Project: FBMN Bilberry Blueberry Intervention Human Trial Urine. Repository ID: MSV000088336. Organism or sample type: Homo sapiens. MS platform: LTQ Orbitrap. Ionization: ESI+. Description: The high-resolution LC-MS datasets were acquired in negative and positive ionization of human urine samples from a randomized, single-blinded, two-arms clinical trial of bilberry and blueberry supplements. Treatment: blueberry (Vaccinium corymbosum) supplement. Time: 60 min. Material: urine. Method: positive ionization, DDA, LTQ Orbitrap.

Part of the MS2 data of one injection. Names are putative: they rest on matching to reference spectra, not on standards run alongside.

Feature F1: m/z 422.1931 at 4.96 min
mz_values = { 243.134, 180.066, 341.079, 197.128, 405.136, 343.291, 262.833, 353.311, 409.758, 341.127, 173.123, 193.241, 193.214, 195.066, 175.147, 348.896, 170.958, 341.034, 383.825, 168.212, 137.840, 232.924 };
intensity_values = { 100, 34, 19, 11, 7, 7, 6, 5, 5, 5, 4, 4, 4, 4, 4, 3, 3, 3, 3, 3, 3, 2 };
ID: No confident match or formula.

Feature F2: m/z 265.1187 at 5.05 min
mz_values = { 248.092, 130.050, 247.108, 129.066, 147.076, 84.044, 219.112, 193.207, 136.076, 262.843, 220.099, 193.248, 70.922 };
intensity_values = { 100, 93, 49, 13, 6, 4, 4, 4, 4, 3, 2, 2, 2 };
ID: Level 3: C13H16N2O4 | [M+H]+ | Phenylacetylglutamine or isomer | NC(=O)CCC(NC(=O)Cc1ccccc1)C(=O)O. Belongs to Organic acids and derivatives / Carboxylic acids and derivatives.
Peak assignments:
  248.092 C13H14NO4+ (NH3 lost)
  247.108 C13H15N2O3+ (H2O lost)
  147.076 C5H11N2O3+ (C8H6O lost)
  136.076 C8H10NO+ (C5H7NO3 lost)
  130.050 C5H8NO3+ (C8H9NO lost)
  129.066 C5H9N2O2+ (C8H8O2 lost)
  84.044 C4H6NO+ (C9H11NO3 lost)

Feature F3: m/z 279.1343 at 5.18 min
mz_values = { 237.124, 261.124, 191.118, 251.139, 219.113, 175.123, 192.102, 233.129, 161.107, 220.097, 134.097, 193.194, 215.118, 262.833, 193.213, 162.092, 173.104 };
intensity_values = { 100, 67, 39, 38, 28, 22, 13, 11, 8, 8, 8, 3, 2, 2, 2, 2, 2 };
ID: Ion C14H19N2O4+, likely [M+H]+ of C14H18N2O4; structure open. Estimated probability 0.95.
Peak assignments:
  261.124 C14H17N2O3+ (H2O lost)
  251.139 C13H19N2O3+ (CO lost)
  237.124 C12H17N2O3+ (C2H2O lost)
  233.129 C13H17N2O2+ (CH2O2 lost)
  220.097 C12H14NO3+ (C2H5NO lost)
  219.113 C12H15N2O2+ (C2H4O2 lost)
  192.102 C11H14NO2+ (C3H5NO2 lost)
  191.118 C11H15N2O+ (C3H4O3 lost)
  175.123 C11H15N2+ (C3H4O4 lost)
  161.107 C10H13N2+ (C4H6O4 lost)
  134.097 C9H12N+ (C5H7NO4 lost)

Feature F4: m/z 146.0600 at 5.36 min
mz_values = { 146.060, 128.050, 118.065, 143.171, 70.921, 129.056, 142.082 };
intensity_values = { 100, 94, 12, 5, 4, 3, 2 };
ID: Ion formula C9H8NO+; adduct and structure open. Estimated probability 1.00.
Peak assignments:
  146.060 precursor
  128.050 C9H6N+ (H2O lost)
  118.065 C8H8N+ (CO lost)

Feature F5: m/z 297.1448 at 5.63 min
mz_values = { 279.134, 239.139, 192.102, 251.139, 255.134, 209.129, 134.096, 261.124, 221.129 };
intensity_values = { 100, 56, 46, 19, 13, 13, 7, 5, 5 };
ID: Ion C14H21N2O5+, likely [M+H]+ of C14H20N2O5; structure open. Class: Carboxylic acids and derivatives. Estimated probability 0.93.
Peak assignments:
  279.134 C14H19N2O4+ (H2O lost)
  261.124 C14H17N2O3+ (2 H2O lost)
  251.139 C13H19N2O3+ (CH2O2 lost)
  239.139 C12H19N2O3+ (C2H2O2 lost)
  221.129 C12H17N2O2+ (C2H4O3 lost)
  209.129 C11H17N2O2+ (C3H4O3 lost)
  192.102 C11H14NO2+ (C3H7NO3 lost)
  134.096 C9H12N+ (C5H9NO5 lost)

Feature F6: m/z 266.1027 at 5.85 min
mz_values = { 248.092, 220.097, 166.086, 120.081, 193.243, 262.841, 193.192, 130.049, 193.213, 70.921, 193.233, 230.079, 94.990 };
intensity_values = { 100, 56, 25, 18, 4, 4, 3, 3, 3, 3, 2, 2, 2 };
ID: Ion C13H16NO5+, likely [M+H]+ of C13H15NO5; structure open. Estimated probability 0.98.
Ranked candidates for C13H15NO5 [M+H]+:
  N-succinyl-phenylalanine, O=C(O)CCC(=O)NC(Cc1ccccc1)C(=O)O 45%
  something else 55%
Peak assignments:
  248.092 C13H14NO4+ (H2O lost)
  220.097 C12H14NO3+ (CH2O2 lost)
  166.086 C9H12NO2+ (C4H4O3 lost)
  120.081 C8H10N+ (C5H6O5 lost)

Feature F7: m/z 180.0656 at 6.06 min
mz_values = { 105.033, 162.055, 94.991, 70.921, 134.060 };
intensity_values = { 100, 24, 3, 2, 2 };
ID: [M+H]+ of C9H9NO3: Hippuric acid, O=C(O)CNC(=O)c1ccccc1. Estimated probability 0.91.
Ranked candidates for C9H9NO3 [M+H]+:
  Hippuric acid, O=C(O)CNC(=O)c1ccccc1 91%
  something else 9%
Peak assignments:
  162.055 C9H8NO2+ (H2O lost)
  105.033 C7H5O+ benzoyl

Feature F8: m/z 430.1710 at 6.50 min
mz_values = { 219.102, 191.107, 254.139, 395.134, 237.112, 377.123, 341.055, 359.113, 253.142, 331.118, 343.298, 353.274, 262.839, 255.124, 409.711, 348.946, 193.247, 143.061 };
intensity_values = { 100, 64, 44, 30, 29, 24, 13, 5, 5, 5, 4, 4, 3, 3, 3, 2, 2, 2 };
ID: Ion formula C19H28NO10+; adduct and structure open. Estimated probability 0.98.
Peak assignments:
  395.134 C19H23O9+ (H2O + NH3 lost)
  377.123 C19H21O8+ (2 H2O + NH3 lost)
  359.113 C19H19O7+ (H9NO3 lost)
  331.118 C18H19O6+ (CH9NO4 lost)
  254.139 C13H20NO4+ (C6H8O6 lost)
  253.142 C14H21O4+ (C5H7NO6 lost)
  237.112 C13H17O4+ (C6H11NO6 lost)
  219.102 C13H15O3+
  191.107 C12H15O2+

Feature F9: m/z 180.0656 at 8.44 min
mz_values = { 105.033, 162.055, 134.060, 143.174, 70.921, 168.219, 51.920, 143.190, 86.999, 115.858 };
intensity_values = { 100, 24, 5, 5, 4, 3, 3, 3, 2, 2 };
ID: [M+H]+ of C9H9NO3: Hippuric acid, O=C(O)CNC(=O)c1ccccc1. Class: Benzene and substituted derivatives. Estimated probability 0.90.
Ranked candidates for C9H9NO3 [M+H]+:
  Hippuric acid, O=C(O)CNC(=O)c1ccccc1 90%
  something else 10%
Peak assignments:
  162.055 C9H8NO2+ (H2O lost)
  134.060 C8H8NO+ (CH2O2 lost)
  105.033 C7H5O+ benzoyl

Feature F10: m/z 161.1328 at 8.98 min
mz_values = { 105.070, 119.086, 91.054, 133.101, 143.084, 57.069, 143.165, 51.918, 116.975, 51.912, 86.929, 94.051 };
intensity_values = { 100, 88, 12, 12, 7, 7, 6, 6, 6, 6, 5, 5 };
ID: Ion formula C12H17+; adduct and structure open. Class: Benzene and substituted derivatives. Estimated probability 1.00.
Ranked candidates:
  1-[4-(2-methylpropyl)phenyl]ethan-1-ol, CC(C)Cc1ccc(C(C)O)cc1 as [M+H-H2O]+ 37%
  1-ethenyl-4-(2-methylpropyl)benzene, C=Cc1ccc(CC(C)C)cc1 as [M+H]+ 3%
  something else 60%
Peak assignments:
  133.101 C10H13+ (C2H4 lost)
  119.086 C9H11+ (C3H6 lost)
  105.070 C8H9+ (C4H8 lost)
  91.054 C7H7+ (C5H10 lost)
  57.069 C4H9+ (C8H8 lost)

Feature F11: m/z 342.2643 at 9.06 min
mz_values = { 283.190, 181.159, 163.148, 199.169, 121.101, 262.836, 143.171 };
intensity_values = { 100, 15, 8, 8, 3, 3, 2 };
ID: Ion formula C19H36NO4+; adduct and structure open. Class: Fatty Acyls. Estimated probability 1.00.
Peak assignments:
  283.190 C16H27O4+ (C3H9N lost)
  199.169 C12H23O2+ (C7H13NO2 lost)
  181.159 C12H21O+ (C7H15NO3 lost)
  163.148 C12H19+ (C7H17NO4 lost)

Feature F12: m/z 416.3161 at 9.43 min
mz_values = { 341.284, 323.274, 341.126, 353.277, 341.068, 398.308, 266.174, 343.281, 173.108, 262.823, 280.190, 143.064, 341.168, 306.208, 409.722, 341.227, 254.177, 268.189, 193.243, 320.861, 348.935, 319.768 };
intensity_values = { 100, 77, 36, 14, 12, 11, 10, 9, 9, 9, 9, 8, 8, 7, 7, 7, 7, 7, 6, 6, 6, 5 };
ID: Ion formula C26H42NO3+; adduct and structure open. Class: Steroids and steroid derivatives. Estimated probability 1.00.
Peak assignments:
  341.284 C24H37O+ (C2H5NO2 lost)
  323.274 C24H35+ (C2H7NO3 lost)
  280.190 C16H26NO3+ (C10H16 lost)
  268.189 C15H26NO3+ (C11H16 lost)
  266.174 C15H24NO3+ (C11H18 lost)

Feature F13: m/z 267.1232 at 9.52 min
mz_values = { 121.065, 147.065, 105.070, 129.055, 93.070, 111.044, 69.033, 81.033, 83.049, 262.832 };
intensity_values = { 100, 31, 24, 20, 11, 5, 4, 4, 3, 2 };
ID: Ion formula C14H19O5+; adduct and structure open. Estimated probability 0.99.
Peak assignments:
  147.065 C6H11O4+ (C8H8O lost)
  129.055 C6H9O3+ (C8H10O2 lost)
  121.065 C8H9O+ (C6H10O4 lost)
  111.044 C6H7O2+ (C8H12O3 lost)
  105.070 C8H9+ (C6H10O5 lost)
  93.070 C7H9+ (C7H10O5 lost)
  69.033 C4H5O+ (C10H14O4 lost)

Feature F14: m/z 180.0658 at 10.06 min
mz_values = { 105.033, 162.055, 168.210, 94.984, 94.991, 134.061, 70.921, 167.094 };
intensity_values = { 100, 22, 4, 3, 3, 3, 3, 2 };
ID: [M+H]+ of C9H9NO3: Hippuric acid, O=C(O)CNC(=O)c1ccccc1. Class: Benzene and substituted derivatives. Estimated probability 0.90.
Ranked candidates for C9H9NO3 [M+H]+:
  Hippuric acid, O=C(O)CNC(=O)c1ccccc1 90%
  something else 10%
Peak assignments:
  162.055 C9H8NO2+ (H2O lost)
  105.033 C7H5O+ benzoyl
